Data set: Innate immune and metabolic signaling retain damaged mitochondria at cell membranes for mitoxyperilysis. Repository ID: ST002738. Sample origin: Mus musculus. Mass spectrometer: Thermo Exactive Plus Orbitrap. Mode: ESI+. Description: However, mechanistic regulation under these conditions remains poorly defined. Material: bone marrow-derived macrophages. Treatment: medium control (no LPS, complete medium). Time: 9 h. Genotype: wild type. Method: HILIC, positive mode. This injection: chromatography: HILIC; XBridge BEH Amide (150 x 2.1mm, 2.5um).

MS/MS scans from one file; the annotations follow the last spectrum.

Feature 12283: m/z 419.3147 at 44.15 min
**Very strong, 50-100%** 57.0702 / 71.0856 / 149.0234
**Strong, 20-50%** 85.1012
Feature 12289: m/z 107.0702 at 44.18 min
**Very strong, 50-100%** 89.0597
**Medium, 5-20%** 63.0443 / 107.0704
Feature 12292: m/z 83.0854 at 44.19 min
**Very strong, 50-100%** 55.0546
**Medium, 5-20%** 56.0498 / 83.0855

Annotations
12283 (419.3147): Level 4: C26H43O4+.
Peak formulas, by exact mass: 57.0702 C4H9+; 71.0856 C5H11+; 85.1012 C6H13+; 149.0234 C8H5O3+
12289 (107.0702): Ion formula C4H11O3+; adduct and structure open.
Peak formulas, by exact mass: 63.0443 C2H7O2+; 89.0597 C4H9O2+; 107.0704 C4H11O3+ precursor
Chance of each structure for C4H10O3 [M+H]+: 11% Diethylene glycol, OCCOCCO; 7% 1,2,4-Butanetriol, OCCC(O)CO; 82% something else
12292 (83.0854): Ion formula C6H11+; adduct and structure open.
Peak formulas, by exact mass: 55.0546 C4H7+; 83.0855 C6H11+ precursor
